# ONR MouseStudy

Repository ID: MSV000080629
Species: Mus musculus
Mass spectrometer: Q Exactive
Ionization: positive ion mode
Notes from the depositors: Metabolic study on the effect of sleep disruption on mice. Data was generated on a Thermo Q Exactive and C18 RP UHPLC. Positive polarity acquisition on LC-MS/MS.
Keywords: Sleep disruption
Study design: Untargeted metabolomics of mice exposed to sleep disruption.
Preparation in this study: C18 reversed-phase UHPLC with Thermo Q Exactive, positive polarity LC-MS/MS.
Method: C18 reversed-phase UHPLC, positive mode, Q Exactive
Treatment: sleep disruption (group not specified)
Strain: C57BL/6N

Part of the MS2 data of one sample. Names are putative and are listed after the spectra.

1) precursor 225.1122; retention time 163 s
79.054 / 7 C6H7+;
81.070 / 6 C6H9+;
83.049 / 8 C5H7O+;
93.070 / 7 C7H9+;
105.070 / 8 C8H9+;
107.049 / 16 C7H7O+;
109.101 / 24 C8H13+;
111.044 / 9 C6H7O2+;
119.085 / 10 C9H11+;
133.101 / 15 C10H13+ loss of C2H4O4;
137.096 / 69 C9H13O+ loss of C3H4O3;
138.099 / 8;
143.085 / 12 C11H11+ loss of CH6O4;
147.080 / 21 C10H11O+ loss of C2H6O3;
161.096 / 100 C11H13O+ loss of CH2O2 + H2O;
162.100 / 14;
165.091 / 63 C10H13O2+ loss of C2H4O2;
166.094 / 8;
179.107 / 12 C11H15O2+ loss of CH2O2;
189.091 / 11 C12H13O2+ loss of 2 H2O;
207.102 / 15 C12H15O3+ loss of H2O;
225.112 / 7 precursor
2) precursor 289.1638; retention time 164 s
81.070 / 18 C6H9+;
93.070 / 23 C7H9+;
95.086 / 29 C7H11+;
97.065 / 16 C6H9O+;
107.085 / 15 C8H11+;
109.065 / 23 C7H9O+;
121.065 / 73 C8H9O+;
139.075 / 24 C8H11O2+;
147.117 / 35 C11H15+;
157.086 / 14 C8H13O3+;
165.127 / 15 C11H17O+;
169.122 / 17 C10H17O2+;
175.112 / 29 C12H15O+;
189.127 / 26 C13H17O+;
193.122 / 39 C12H17O2+ loss of C2H8O4;
199.112 / 32 C14H15O+ loss of H10O5;
207.138 / 17 C13H19O2+ loss of CH6O4;
211.133 / 37 C12H19O3+ loss of C2H6O3;
217.122 / 100 C14H17O2+ loss of H8O4;
218.126 / 18;
235.133 / 76 C14H19O3+ loss of 3 H2O;
253.143 / 41 C14H21O4+ loss of 2 H2O
3) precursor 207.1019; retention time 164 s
79.054 / 9 C6H7+;
84.960 / 8;
91.054 / 11 C7H7+;
99.044 / 6 C5H7O2+;
105.070 / 10 C8H9+;
107.049 / 16 C7H7O+;
109.101 / 13 C8H13+ loss of C4H2O3;
119.049 / 17 C8H7O+ loss of C4H8O2;
119.086 / 10 C9H11+ loss of C3H4O3;
129.070 / 6 C10H9+ loss of C2H6O3;
133.101 / 17 C10H13+ loss of C2H2O3;
137.096 / 27 C9H13O+ loss of C3H2O2;
143.086 / 21 C11H11+ loss of CH2O2 + H2O;
146.060 / 18;
147.044 / 15 C9H7O2+ loss of C3H8O;
147.080 / 29 C10H11O+ loss of C2H4O2;
161.096 / 100 C11H13O+ loss of CH2O2;
162.099 / 13;
165.091 / 15 C10H13O2+ loss of C2H2O;
175.039 / 24;
189.091 / 8 C12H13O2+ loss of H2O;
207.101 / 7 precursor
4) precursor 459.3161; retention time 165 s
70.065 / 13 C4H8N+;
72.081 / 11 C4H10N+;
74.060 / 25 C3H8NO+;
84.081 / 11 C5H10N+;
86.097 / 100 C5H12N+;
87.100 / 6;
116.070 / 6 C5H10NO2+;
120.081 / 9 C8H10N+;
132.102 / 10 C6H14NO2+;
136.076 / 5 C8H10NO+;
150.058 / 8;
159.092 / 7 C10H11N2+;
162.113 / 5 C7H16NO3+;
187.108 / 7 C8H15N2O3+;
187.144 / 12 C9H19N2O2+;
199.180 / 42 C11H23N2O+;
215.139 / 11 C10H19N2O3+;
227.175 / 17 C12H23N2O2+;
232.070 / 8 C11H10N3O3+;
233.149 / 45 C10H21N2O4+;
234.152 / 6;
328.223 / 7 C16H30N3O4+
5) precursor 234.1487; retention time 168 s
59.050 / 6 C3H7O+;
81.070 / 3 C6H9+;
93.070 / 2 C7H9+;
137.083 / 3 C8H11NO+•;
147.068 / 2;
148.076 / 19 C9H10NO+ loss of C5H10O;
149.078 / 2;
150.091 / 4 C9H12NO+ loss of C5H8O;
162.091 / 2 C10H12NO+ loss of C4H8O;
163.099 / 3 C10H13NO+•;
176.107 / 19 C11H14NO+ loss of C3H6O;
177.110 / 2;
179.070 / 2;
188.107 / 4 C12H14NO+ loss of C2H6O;
189.127 / 2 C13H17O+ loss of CH3NO;
190.122 / 3 C12H16NO+ loss of C2H4O;
192.102 / 3 C11H14NO2+ loss of C3H6;
192.138 / 21 C12H18NO+ loss of C2H2O;
193.142 / 4;
216.138 / 25 C14H18NO+ loss of H2O;
217.141 / 4;
234.149 / 100 precursor
6) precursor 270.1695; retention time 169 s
76.040 / 100 C2H6NO2+;
79.054 / 12 C6H7+;
81.070 / 11 C6H9+;
83.049 / 8 C5H7O+;
93.070 / 30 C7H9+;
95.085 / 8 C7H11+;
107.085 / 25 C8H11+;
118.050 / 8 C4H8NO3+;
133.101 / 25 C10H13+;
135.117 / 59 C10H15+;
149.132 / 42 C11H17+;
151.112 / 12 C10H15O+;
153.127 / 27 C10H17O+;
159.117 / 10 C12H15+;
177.127 / 45 C12H17O+ loss of C2H7NO3;
178.131 / 7;
195.138 / 8 C12H19O2+ loss of C2H5NO2;
206.154 / 10 C13H20NO+ loss of CH2O2 + H2O;
215.070 / 17;
225.055 / 9;
252.159 / 24 C14H22NO3+ loss of H2O;
270.169 / 19 precursor
7) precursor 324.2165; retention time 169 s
81.070 / 9 C6H9+;
86.097 / 100 C5H12N+;
91.054 / 23 C7H7+;
93.070 / 12 C7H9+;
105.070 / 29 C8H9+;
107.085 / 8 C8H11+;
109.065 / 8 C7H9O+;
119.085 / 14 C9H11+;
131.085 / 23 C10H11+;
132.102 / 72 C6H14NO2+;
133.101 / 82 C10H13+;
134.104 / 10;
147.117 / 40 C11H15+;
149.096 / 14 C10H13O+;
151.075 / 11 C9H11O2+;
151.112 / 30 C10H15O+;
175.112 / 32 C12H15O+;
193.122 / 24 C12H17O2+;
260.200 / 11 C17H26NO+ loss of CH2O2 + H2O;
278.211 / 15 C17H28NO2+ loss of CH2O2;
306.205 / 9 C18H28NO3+ loss of H2O;
324.216 / 11 precursor
8) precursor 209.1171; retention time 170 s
67.055 / 70 C5H7+;
79.054 / 43 C6H7+;
81.034 / 100 C5H5O+;
81.070 / 55 C6H9+;
83.049 / 31 C5H7O+;
91.054 / 29 C7H7+;
93.070 / 46 C7H9+;
95.049 / 33 C6H7O+;
107.049 / 52 C7H7O+;
107.086 / 38 C8H11+;
111.044 / 38 C6H7O2+ loss of C6H10O;
117.070 / 22 C9H9+ loss of C3H8O3;
121.065 / 24 C8H9O+ loss of C4H8O2;
121.101 / 56 C9H13+ loss of C3H4O3;
131.086 / 20 C10H11+ loss of C2H6O3;
135.117 / 37 C10H15+ loss of C2H2O3;
145.065 / 20 C10H9O+ loss of C2H8O2;
145.101 / 57 C11H13+ loss of CH2O2 + H2O;
149.060 / 25 C9H9O2+ loss of C3H8O;
155.086 / 25 C12H11+ loss of 3 H2O;
163.112 / 51 C11H15O+ loss of CH2O2;
173.096 / 41 C12H13O+ loss of 2 H2O
9) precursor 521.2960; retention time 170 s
70.065 / 2;
84.044 / 5 C4H6NO+;
86.096 / 100 C5H12N+;
87.100 / 5;
102.055 / 5 C4H8NO2+;
120.081 / 14 C8H10N+;
145.028 / 6 C9H5O2+;
166.086 / 21 C9H12NO2+;
167.090 / 2;
177.055 / 21 C10H9O3+;
199.180 / 42 C11H23N2O+;
200.184 / 5;
215.139 / 8 C10H19N2O3+;
227.175 / 28 C12H23N2O2+;
228.179 / 4;
231.113 / 17 C13H15N2O2+;
232.116 / 2;
243.134 / 9 C11H19N2O4+;
277.118 / 44 C14H17N2O4+;
278.121 / 7;
295.128 / 7 C14H19N2O5+;
356.218 / 5 C17H30N3O5+
10) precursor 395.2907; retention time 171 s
67.055 / 11 C5H7+;
70.065 / 30 C4H8N+;
72.081 / 72 C4H10N+;
81.070 / 21 C6H9+;
84.081 / 14 C5H10N+;
86.097 / 28 C5H12N+;
93.070 / 16 C7H9+;
95.086 / 16 C7H11+;
107.085 / 14 C8H11+;
116.071 / 16 C5H10NO2+;
120.081 / 13 C8H10N+;
121.101 / 17 C9H13+;
147.080 / 12 C10H11O+;
178.086 / 18 C10H12NO2+;
218.117 / 13;
253.158 / 12;
266.121 / 19;
342.242 / 19 C22H32NO2+ loss of 2 H2O + NH3;
359.270 / 29 C22H35N2O2+ loss of 2 H2O;
377.280 / 100 C22H37N2O3+ loss of H2O;
378.283 / 28;
395.291 / 47 precursor
11) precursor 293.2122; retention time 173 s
67.055 / 33 C5H7+;
69.070 / 50 C5H9+;
71.049 / 38 C4H7O+;
81.070 / 50 C6H9+;
83.086 / 30 C6H11+;
87.044 / 24 C4H7O2+;
93.070 / 29 C7H9+;
95.086 / 45 C7H11+;
99.044 / 100 C5H7O2+;
105.070 / 31 C8H9+;
107.086 / 30 C8H11+;
109.101 / 24 C8H13+;
115.039 / 25 C5H7O3+;
117.055 / 45 C5H9O3+;
119.085 / 30 C9H11+;
120.081 / 40;
123.080 / 32 C8H11O+;
133.101 / 30 C10H13+;
221.154 / 37 C14H21O2+ loss of C4H8O;
239.163 / 23 C14H23O3+ loss of C4H6;
275.200 / 60 C18H27O2+ loss of H2O;
293.210 / 85 precursor
12) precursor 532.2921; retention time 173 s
70.065 / 51 C4H8N+;
72.081 / 28 C4H10N+;
84.081 / 19 C5H10N+;
86.097 / 71 C5H12N+;
95.086 / 15 C7H11+;
110.071 / 20;
120.081 / 25 C8H10N+;
126.022 / 100 C2H8NO3S+;
136.076 / 12 C8H10NO+;
156.077 / 12;
196.027 / 10 C5H10NO5S+;
208.064 / 47 C7H14NO4S+;
211.148 / 13 C16H19+;
235.108 / 15;
317.229 / 11 C21H33S+;
335.237 / 52 C24H31O+;
336.240 / 14;
353.248 / 25 C24H33O2+;
460.252 / 20 C26H38NO4S+ loss of H8O4;
478.263 / 36 C26H40NO5S+ loss of 3 H2O;
479.264 / 15;
496.273 / 14 C26H42NO6S+ loss of 2 H2O
13) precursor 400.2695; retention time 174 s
55.055 / 7 C4H7+;
57.070 / 11 C4H9+;
60.081 / 21 C3H10N+;
69.070 / 18 C5H9+;
70.065 / 8 C4H8N+;
72.081 / 12 C4H10N+;
81.070 / 11 C6H9+;
83.086 / 13 C6H11+;
84.081 / 8 C5H10N+;
85.029 / 66 C4H5O2+;
85.065 / 13 C5H9O+;
86.096 / 12 C5H12N+;
93.070 / 9 C7H9+;
95.086 / 9 C7H11+;
107.085 / 7 C8H11+;
119.086 / 9 C9H11+;
123.080 / 9 C8H11O+;
130.050 / 8 C5H8NO3+;
137.096 / 10 C9H13O+;
147.044 / 9 C9H7O2+;
187.115 / 24;
400.271 / 100 precursor
14) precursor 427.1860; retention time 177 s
72.081 / 6 C4H10N+;
86.096 / 7 C5H12N+;
89.107 / 7 C4H13N2+;
120.081 / 6 C8H10N+;
145.028 / 21 C9H5O2+;
146.032 / 2;
163.039 / 23 C9H7O3+;
164.042 / 2;
177.055 / 100 C10H9O3+;
178.058 / 11;
233.165 / 2;
234.112 / 3;
248.128 / 5 C14H18NO3+;
251.139 / 15 C13H19N2O3+;
252.142 / 2;
265.154 / 37 C14H21N2O3+;
266.158 / 5
15) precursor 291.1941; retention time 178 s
67.055 / 28 C5H7+;
79.054 / 25 C6H7+;
81.034 / 21 C5H5O+;
81.070 / 60 C6H9+;
91.054 / 23 C7H7+;
93.070 / 31 C7H9+;
95.086 / 28 C7H11+;
105.070 / 32 C8H9+;
107.085 / 28 C8H11+;
109.065 / 60 C7H9O+;
109.101 / 24 C8H13+;
119.085 / 32 C9H11+;
121.065 / 36 C8H9O+;
121.101 / 24 C9H13+;
131.085 / 26 C10H11+;
133.101 / 25 C10H13+;
135.080 / 39 C9H11O+;
145.101 / 30 C11H13+;
147.117 / 26 C11H15+;
149.096 / 28 C10H13O+;
273.185 / 52 C18H25O2+ loss of H2O;
291.194 / 100 precursor
16) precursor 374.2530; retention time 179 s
60.081 / 21 C3H10N+;
67.055 / 19 C5H7+;
69.070 / 15 C5H9+;
81.070 / 33 C6H9+;
84.081 / 14 C5H10N+;
85.029 / 28 C4H5O2+;
93.070 / 28 C7H9+;
95.086 / 25 C7H11+;
107.085 / 32 C8H11+;
109.065 / 14 C7H9O+;
109.101 / 52 C8H13+;
121.101 / 19 C9H13+;
123.117 / 18 C9H15+;
126.022 / 40;
127.112 / 29 C8H15O+;
133.101 / 19 C10H13+;
135.117 / 57 C10H15+;
147.117 / 13 C11H15+;
153.127 / 25 C10H17O+;
162.022 / 51;
171.138 / 16 C10H19O2+;
374.254 / 100 precursor
17) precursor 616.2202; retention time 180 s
70.065 / 11 C4H8N+;
72.081 / 8 C4H10N+;
84.045 / 6 C4H6NO+;
86.097 / 16 C5H12N+;
110.071 / 3;
120.081 / 17 C8H10N+;
126.055 / 10 C6H8NO2+;
140.071 / 6 C7H10NO2+;
148.004 / 100;
148.076 / 5 C9H10NO+;
287.139 / 9;
375.230 / 6;
393.240 / 56;
394.243 / 14;
411.251 / 72 C24H36NaO4+;
412.254 / 21;
482.231 / 4;
500.243 / 8;
518.254 / 15 C26H41NNaO6S+ loss of H2O4S;
519.257 / 5;
536.265 / 73 C26H43NNaO7S+ loss of SO3;
537.268 / 25
18) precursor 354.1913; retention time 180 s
69.070 / 11 C5H9+;
81.070 / 15 C6H9+;
86.097 / 89 C5H12N+;
95.086 / 12 C7H11+;
107.086 / 10 C8H11+;
109.101 / 12 C8H13+;
117.070 / 17 C9H9+;
119.086 / 13 C9H11+;
128.107 / 14 C7H14NO+;
132.102 / 10 C6H14NO2+;
133.101 / 10 C10H13+;
135.080 / 25 C9H11O+;
159.081 / 14 C11H11O+;
163.075 / 22 C10H11O2+;
177.091 / 15 C11H13O2+;
181.086 / 22 C10H13O3+;
187.075 / 12 C12H11O2+;
205.086 / 100 C12H13O3+;
206.090 / 15;
290.174 / 63 C17H24NO3+ loss of CH2O2 + H2O;
291.178 / 14;
308.185 / 37 C17H26NO4+ loss of CH2O2
19) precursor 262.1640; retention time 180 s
67.055 / 6 C5H7+;
83.049 / 3;
109.101 / 9 C8H13+;
111.044 / 27 C6H7O2+;
111.080 / 5 C7H11O+;
121.101 / 4 C9H13+;
135.117 / 7 C10H15+;
145.101 / 5 C11H13+;
147.117 / 4 C11H15+;
149.096 / 3;
153.127 / 11 C10H17O+;
163.112 / 31 C11H15O+ loss of CH9NO4;
164.115 / 4;
173.096 / 8 C12H13O+ loss of H11NO4;
181.122 / 42 C11H17O2+ loss of CH7NO3;
182.126 / 6;
191.107 / 57 C12H15O2+ loss of H9NO3;
192.110 / 8;
209.117 / 19 C12H17O3+ loss of 2 H2O + NH3;
210.121 / 3;
227.128 / 100 C12H19O4+ loss of H2O + NH3;
228.131 / 16
20) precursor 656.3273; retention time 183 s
74.060 / 8 C3H8NO+;
84.044 / 6 C4H6NO+;
86.096 / 32 C5H12N+;
97.029 / 6 C5H5O2+;
102.055 / 7 C4H8NO2+;
120.081 / 100 C8H10N+;
121.084 / 8;
166.086 / 9 C9H12NO2+;
186.091 / 7 C12H12NO+;
187.144 / 61 C9H19N2O2+;
197.128 / 7 C10H17N2O2+;
213.087 / 10 C9H13N2O4+;
215.139 / 32 C10H19N2O3+;
249.123 / 42 C13H17N2O3+;
277.118 / 52 C14H17N2O4+;
278.121 / 8;
279.170 / 7 C15H23N2O3+;
360.155 / 29 C18H22N3O5+;
378.166 / 30 C18H24N3O6+;
379.169 / 6;
462.267 / 10;
473.240 / 8 C24H33N4O6+

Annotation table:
1 (225.1122): Composition C12H17O4+; not identified further. Confidence 1.00.
2 (289.1638): Ion C14H25O6+, likely [M+H]+ of C14H24O6; structure open. Confidence 0.99.
Structure candidates for C14H24O6 [M+H]+, most likely first: 3,10-dihydroxy-4,9-dimethyldodec-6-enedioic acid, CC(CC=CCC(C)C(O)CC(=O)O)C(O)CC(=O)O 0.30 | something else 0.70
3 (207.1019): Composition C12H15O3+; not identified further. Confidence 1.00.
4 (459.3161): Ion C22H43N4O6+, likely [M+H]+ of C22H42N4O6; structure open. Class: Polypeptides.
5 (234.1487): Composition C14H20NO2+; not identified further. Confidence 0.97.
6 (270.1695): Composition C14H24NO4+; not identified further. Class: Carboxylic acids and derivatives. Confidence 1.00.
Structure candidates for C14H23NO4 [M+H]+, most likely first: CCCCCC1C(=O)CCC1CC(=O)NCC(=O)O (in silico) 0.12 | something else 0.88
7 (324.2165): JA-L-Ile, CCC=CCC1C(=O)CCC1CC(=O)NC(C(=O)O)C(C)CC or a close isomer (C18H29NO4, [M+H]+). Class: Carboxylic acids and derivatives. Confidence 0.92.
Structure candidates for C18H29NO4 [M+H]+, most likely first: JA-L-Ile, CCC=CCC1C(=O)CCC1CC(=O)NC(C(=O)O)C(C)CC 0.92 | CCC=CCC1C(=O)CCC1CC(=O)NC(CC(C)C)C(=O)O 0.03 | something else 0.05
8 (209.1171): Composition C12H17O3+; not identified further. Confidence 1.00.
9 (521.2960): Ion C26H41N4O7+, likely [M+H]+ of C26H40N4O7; structure open. Confidence 0.99.
Structure candidates for C26H40N4O7 [M+H]+, most likely first: CCC(C)C(N)C(=O)NC(C(=O)NC(CCC(=O)O)C(=O)NC(Cc1ccccc1)C(=O)O)C(C)CC (in silico) 0.11 | CCC(C)C(N)C(=O)NC(CC(C)C)C(=O)NC(CCC(=O)O)C(=O)NC(Cc1ccccc1)C(=O)O (in silico) 0.04 | CCC(C)C(NC(=O)C(N)CC(C)C)C(=O)NC(CCC(=O)O)C(=O)NC(Cc1ccccc1)C(=O)O (in silico) 0.04 | something else 0.81
10 (395.2907): Ion C22H39N2O4+, likely [M+H]+ of C22H38N2O4; structure open.
11 (293.2122): The ion is best explained as C18H29O3+.
12 (532.2921): Ion C26H46NO8S+, likely [M+H]+ of C26H45NO8S; structure open. Class: Steroids and steroid derivatives. Confidence 0.92.
Structure candidates for C26H45NO8S [M+H]+, most likely first: CC(CCC(=O)NCCS(=O)(=O)O)C1CCC2(O)C3C(O)CC4CC(O)CC(O)C4(C)C3CCC12C 0.04 | CC(CCC(=O)NCCS(=O)(=O)O)C1CCC2C3C(O)C(O)C4CC(O)CCC4(C)C3CC(O)C12C (in silico) 0.03 | CC(CCC(=O)NCCS(=O)(=O)O)C1C(O)CC2C3C(O)C(O)C4CC(O)CCC4(C)C3CCC21C (in silico) 0.03 | something else 0.90
13 (400.2695): [M+H]+ of CAR 14:2;O2, C21H37NO6 (rule-based lipid annotation).
14 (427.1860): Ion C23H27N2O6+, likely [M+H]+ of C23H26N2O6; structure open. Class: Phenols.
Structure candidates for C23H26N2O6 [M+H]+, most likely first: COc1cc(C=CC(=O)NCCCCNC(=O)C=Cc2ccc(O)c(O)c2)ccc1O (in silico) 0.20 | something else 0.80
15 (291.1941): Composition C18H27O3+; not identified further.
16 (374.2530): [M+H]+ of CAR 12:1;O2, C19H35NO6 (rule-based lipid annotation). Only the carbons, unsaturation and extra oxygens of the chain are known.
17 (616.2202): Ion C26H43NNaO10S2+, likely [M+Na]+ of C26H43NO10S2; structure open. Class: Steroids and steroid derivatives. Confidence 0.97.
Structure candidates for C26H43NO10S2 [M+Na]+, most likely first: CC(CCC(=O)NCCS(=O)(=O)O)C1CCC2C3C(=O)CC4CC(OS(=O)(=O)O)CCC4(C)C3CC(O)C12C (in silico) 0.07 | CC(CCC(=O)NCCS(=O)(=O)O)C1CCC2C3C(OS(=O)(=O)O)CC4CC(=O)CCC4(C)C3CC(O)C12C (in silico) 0.04 | something else 0.89
18 (354.1913): Ion C18H28NO6+, likely [M+H]+ of C18H27NO6; structure open. Class: Carboxylic acids and derivatives.
Structure candidates for C18H27NO6 [M+H]+, most likely first: CCC(C)C(NC(=O)CC1CCC(=O)C1CC=CCC(=O)O)C(=O)O 0.48 | something else 0.52
19 (262.1640): Ion C12H24NO5+, likely [M+NH4]+ of C12H20O5; structure open. Confidence 0.99.
Structure candidates for C12H20O5 [M+NH4]+, most likely first: 4-Oxododecanedioic acid, O=C(O)CCCCCCCC(=O)CCC(=O)O 0.30 | 6-Oxododecanedioic acid, O=C(O)CCCCCC(=O)CCCCC(=O)O 0.04 | something else 0.66
20 (656.3273): Ion C33H46N5O9+, likely [M+H]+ of C33H45N5O9; structure open. Class: Carboxylic acids and derivatives. Confidence 0.99.
Structure candidates for C33H45N5O9 [M+H]+, most likely first: CCC(C)C(NC(=O)C(NC(=O)C(CCC(=O)O)NC(=O)C(N)Cc1ccccc1)C(C)O)C(=O)NC(Cc1ccccc1)C(=O)O (in silico) 0.07 | CC(C)CC(NC(=O)C(NC(=O)C(CCC(=O)O)NC(=O)C(N)Cc1ccccc1)C(C)O)C(=O)NC(Cc1ccccc1)C(=O)O (in silico) 0.06 | something else 0.87
